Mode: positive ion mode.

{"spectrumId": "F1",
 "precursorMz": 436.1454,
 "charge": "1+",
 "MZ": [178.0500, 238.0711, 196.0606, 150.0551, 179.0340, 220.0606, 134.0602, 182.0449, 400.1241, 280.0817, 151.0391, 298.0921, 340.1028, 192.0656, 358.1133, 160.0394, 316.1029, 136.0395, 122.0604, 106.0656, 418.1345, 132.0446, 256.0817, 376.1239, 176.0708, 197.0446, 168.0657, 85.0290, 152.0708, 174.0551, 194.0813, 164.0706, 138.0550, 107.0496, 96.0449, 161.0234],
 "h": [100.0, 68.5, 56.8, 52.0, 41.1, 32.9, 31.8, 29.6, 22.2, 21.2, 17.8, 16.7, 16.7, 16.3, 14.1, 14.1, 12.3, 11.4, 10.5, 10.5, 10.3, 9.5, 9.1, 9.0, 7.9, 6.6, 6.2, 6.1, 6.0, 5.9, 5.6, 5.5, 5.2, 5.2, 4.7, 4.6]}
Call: The ion is C17H26NO12+. Estimated probability 1.00. tR 2.8 min.

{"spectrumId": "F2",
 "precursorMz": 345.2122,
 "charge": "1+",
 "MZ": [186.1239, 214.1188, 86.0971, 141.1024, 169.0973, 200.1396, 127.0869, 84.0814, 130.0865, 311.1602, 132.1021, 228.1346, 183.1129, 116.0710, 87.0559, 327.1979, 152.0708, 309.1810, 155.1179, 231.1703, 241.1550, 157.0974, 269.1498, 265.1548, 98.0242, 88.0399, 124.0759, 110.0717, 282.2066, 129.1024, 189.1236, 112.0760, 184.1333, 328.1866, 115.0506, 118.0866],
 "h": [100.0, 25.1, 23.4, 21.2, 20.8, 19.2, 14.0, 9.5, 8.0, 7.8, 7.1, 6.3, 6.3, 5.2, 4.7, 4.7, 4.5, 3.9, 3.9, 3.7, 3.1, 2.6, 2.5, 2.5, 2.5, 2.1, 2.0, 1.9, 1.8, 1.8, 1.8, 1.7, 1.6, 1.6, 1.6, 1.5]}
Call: Likely formula C15H28N4O5 ([M+H]+, ion C15H29N4O5+). Estimated probability 0.99. tR 3.0 min.

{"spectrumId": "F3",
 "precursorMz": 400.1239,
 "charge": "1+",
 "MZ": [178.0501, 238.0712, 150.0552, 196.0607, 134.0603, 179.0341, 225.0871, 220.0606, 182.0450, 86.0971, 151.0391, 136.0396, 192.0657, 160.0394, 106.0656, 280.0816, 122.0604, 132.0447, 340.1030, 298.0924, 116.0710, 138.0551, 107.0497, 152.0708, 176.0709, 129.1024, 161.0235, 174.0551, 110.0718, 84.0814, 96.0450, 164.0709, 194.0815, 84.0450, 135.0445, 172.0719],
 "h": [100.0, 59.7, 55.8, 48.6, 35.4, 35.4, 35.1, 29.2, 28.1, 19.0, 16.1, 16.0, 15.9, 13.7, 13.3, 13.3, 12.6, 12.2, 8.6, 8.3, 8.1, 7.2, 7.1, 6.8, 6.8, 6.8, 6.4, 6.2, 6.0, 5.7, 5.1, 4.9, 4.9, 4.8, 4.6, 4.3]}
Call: The ion is C17H22NO10+. Estimated probability 1.00. May be an in-source fragment of F1. tR 2.8 min.

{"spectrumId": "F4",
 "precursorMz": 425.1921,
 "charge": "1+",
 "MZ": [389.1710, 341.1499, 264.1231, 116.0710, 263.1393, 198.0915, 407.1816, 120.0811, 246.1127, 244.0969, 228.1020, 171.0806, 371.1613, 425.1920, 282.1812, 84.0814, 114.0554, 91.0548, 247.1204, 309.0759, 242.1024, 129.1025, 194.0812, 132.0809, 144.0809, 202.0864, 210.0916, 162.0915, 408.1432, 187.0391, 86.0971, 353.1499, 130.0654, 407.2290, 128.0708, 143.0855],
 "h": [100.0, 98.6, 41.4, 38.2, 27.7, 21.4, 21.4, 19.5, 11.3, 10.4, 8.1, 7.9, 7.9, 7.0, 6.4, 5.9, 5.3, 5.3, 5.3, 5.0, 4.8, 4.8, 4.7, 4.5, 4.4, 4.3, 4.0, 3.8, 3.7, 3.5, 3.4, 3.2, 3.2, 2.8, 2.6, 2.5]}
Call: Likely formula C20H28N2O8 ([M+H]+, ion C20H29N2O8+). Class: Carboxylic acids and derivatives. Estimated probability 0.95. tR 2.9 min.
Chance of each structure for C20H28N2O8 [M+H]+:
- O=C(CNC(Cc1ccccc1)C(=O)N1CCCC1C(=O)O)C(O)C(O)C(O)CO (in silico) 13%
- O=C(O)C1CCCN1C(=O)C(Cc1ccccc1)NCC1(O)OC(CO)C(O)C1O (in silico) 4%
- none of these 83%

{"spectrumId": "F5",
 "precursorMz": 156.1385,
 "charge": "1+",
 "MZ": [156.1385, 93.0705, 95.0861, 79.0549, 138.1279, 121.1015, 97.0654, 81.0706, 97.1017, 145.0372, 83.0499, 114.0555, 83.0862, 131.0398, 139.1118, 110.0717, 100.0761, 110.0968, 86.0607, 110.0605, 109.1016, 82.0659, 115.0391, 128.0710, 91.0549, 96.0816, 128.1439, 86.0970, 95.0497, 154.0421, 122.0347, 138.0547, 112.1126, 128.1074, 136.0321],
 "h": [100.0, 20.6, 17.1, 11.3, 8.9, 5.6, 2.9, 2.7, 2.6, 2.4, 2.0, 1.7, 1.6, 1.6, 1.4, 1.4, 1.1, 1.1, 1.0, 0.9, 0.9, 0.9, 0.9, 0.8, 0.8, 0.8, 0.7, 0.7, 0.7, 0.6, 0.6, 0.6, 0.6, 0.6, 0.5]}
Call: The ion is C9H18NO+. Possibly formed in the source. Estimated probability 0.99. tR 2.9 min.

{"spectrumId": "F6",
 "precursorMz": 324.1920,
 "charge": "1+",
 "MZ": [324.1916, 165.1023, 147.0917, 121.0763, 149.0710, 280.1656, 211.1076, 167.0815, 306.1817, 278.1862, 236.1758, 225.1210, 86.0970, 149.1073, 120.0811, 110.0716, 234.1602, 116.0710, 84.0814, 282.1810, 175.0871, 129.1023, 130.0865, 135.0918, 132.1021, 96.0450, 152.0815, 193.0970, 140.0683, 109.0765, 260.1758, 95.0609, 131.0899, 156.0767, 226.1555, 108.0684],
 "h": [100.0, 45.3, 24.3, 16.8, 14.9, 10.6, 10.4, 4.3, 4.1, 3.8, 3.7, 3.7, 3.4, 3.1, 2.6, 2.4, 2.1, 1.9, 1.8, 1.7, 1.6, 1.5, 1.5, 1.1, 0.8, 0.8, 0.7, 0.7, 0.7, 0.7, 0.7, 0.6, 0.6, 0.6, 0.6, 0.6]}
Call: Likely formula C16H25N3O4 ([M+H]+, ion C16H26N3O4+). Class: Carboxylic acids and derivatives. Estimated probability 0.80. tR 3.1 min.

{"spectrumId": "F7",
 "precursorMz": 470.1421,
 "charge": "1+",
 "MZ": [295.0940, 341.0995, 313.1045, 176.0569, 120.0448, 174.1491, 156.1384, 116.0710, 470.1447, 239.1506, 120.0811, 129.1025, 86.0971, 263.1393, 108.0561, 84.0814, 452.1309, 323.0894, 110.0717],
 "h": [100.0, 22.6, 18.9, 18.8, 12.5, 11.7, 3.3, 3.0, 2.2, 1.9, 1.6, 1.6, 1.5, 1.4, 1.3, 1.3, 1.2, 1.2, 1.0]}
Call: Likely formula C20H19N7O7 ([M+H]+, ion C20H20N7O7+). Class: Carboxylic acids and derivatives. Estimated probability 0.96. tR 2.9 min.
Chance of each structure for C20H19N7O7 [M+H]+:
- N=c1nc(O)c2nc(CN(C=O)c3ccc(C(=O)NC(CCC(=O)O)C(=O)O)cc3)cnc2[nH]1 45%
- none of these 55%

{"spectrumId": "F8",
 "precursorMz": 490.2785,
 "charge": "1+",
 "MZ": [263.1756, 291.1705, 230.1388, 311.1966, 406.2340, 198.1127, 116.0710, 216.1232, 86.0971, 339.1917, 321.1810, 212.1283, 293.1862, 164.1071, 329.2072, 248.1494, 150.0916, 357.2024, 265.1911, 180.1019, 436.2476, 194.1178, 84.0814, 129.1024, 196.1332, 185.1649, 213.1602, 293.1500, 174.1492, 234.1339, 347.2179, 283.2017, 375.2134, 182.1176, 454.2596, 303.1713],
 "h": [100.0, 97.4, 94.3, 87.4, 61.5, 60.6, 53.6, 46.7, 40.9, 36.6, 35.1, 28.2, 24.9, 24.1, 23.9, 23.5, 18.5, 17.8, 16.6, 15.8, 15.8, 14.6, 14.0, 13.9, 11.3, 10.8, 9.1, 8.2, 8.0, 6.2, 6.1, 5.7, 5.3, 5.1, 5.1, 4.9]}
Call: Likely formula C22H39N3O9 ([M+H]+, ion C22H40N3O9+). Estimated probability 0.92. tR 2.9 min.

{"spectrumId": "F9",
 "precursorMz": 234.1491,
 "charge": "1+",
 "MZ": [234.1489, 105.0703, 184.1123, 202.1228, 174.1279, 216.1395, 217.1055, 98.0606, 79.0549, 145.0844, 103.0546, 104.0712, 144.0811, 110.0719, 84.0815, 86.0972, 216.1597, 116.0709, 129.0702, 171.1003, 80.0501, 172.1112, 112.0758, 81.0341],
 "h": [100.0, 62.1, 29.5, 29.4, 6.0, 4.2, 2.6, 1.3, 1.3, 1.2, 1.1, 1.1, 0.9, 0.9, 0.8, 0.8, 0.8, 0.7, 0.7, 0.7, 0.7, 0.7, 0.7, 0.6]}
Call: The ion is C14H20NO2+. Estimated probability 0.97. tR 3.2 min.

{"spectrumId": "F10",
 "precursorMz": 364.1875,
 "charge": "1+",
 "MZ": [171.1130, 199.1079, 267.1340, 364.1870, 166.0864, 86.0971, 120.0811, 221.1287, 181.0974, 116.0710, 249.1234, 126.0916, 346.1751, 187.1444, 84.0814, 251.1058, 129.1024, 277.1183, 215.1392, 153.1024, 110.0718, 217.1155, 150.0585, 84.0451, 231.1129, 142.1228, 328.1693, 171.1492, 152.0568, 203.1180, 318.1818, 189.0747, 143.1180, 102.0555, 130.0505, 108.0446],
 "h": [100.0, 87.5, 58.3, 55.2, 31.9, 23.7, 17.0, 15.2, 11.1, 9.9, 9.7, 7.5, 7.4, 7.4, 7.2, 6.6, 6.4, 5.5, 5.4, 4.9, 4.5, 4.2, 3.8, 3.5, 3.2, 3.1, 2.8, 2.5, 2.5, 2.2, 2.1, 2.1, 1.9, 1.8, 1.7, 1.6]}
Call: Likely formula C18H25N3O5 ([M+H]+, ion C18H26N3O5+). Estimated probability 0.96. tR 3.1 min.
Chance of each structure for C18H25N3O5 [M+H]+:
- Pro-Thr-Phe, CC(O)C(NC(=O)C1CCCN1)C(=O)NC(Cc1ccccc1)C(=O)O 52%
- none of these 48%

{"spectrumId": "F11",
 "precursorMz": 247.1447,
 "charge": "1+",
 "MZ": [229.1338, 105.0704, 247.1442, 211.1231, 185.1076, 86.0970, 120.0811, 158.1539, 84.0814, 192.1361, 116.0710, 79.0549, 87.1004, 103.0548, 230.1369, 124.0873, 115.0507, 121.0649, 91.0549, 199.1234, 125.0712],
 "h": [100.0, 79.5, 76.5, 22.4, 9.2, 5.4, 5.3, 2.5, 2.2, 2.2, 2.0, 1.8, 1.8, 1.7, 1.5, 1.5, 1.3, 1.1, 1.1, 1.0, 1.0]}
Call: Fragment formulas: 229.1338 C14H17N2O+, 211.1231 C14H15N2+, 105.0704 C8H9+. Tentative composition C14H19N2O2+. Estimated probability 0.84. tR 3.1 min.

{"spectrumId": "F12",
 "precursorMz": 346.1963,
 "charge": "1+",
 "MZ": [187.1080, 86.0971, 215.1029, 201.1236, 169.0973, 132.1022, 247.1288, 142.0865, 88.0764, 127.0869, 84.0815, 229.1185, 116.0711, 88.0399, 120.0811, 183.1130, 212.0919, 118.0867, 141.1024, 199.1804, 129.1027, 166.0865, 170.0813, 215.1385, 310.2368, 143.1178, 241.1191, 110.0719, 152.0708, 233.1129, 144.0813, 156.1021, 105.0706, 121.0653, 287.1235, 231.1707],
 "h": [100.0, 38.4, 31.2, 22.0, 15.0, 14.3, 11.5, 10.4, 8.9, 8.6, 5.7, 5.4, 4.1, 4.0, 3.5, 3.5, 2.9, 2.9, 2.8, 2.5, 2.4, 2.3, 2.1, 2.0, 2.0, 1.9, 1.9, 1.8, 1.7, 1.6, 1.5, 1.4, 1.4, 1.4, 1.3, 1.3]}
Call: Likely formula C15H27N3O6 ([M+H]+, ion C15H28N3O6+). Estimated probability 0.99. tR 3.1 min.
Chance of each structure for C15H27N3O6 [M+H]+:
- Val-Asp-Ile, CCC(C)C(NC(=O)C(CC(=O)O)NC(=O)C(N)C(C)C)C(=O)O 6%
- Asp-Val-Ile, CCC(C)C(NC(=O)C(NC(=O)C(N)CC(=O)O)C(C)C)C(=O)O 4%
- Leu-Asp-Val, CC(C)CC(N)C(=O)NC(CC(=O)O)C(=O)NC(C(=O)O)C(C)C 4%
- Val-Asp-Leu, CC(C)CC(NC(=O)C(CC(=O)O)NC(=O)C(N)C(C)C)C(=O)O 3%
- Asp-Val-Leu, CC(C)CC(NC(=O)C(NC(=O)C(N)CC(=O)O)C(C)C)C(=O)O 3%
- none of these 80%

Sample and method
Organism: Mus musculus
Mass spectrometer: Q Exactive
Preparation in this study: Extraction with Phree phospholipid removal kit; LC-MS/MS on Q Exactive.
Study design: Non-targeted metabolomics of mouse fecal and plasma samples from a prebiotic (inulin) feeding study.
Extract: Phree phospholipid removal kit
Material: feces
Treatment: inulin prebiotic
Project: Plasma and Fecal Samples
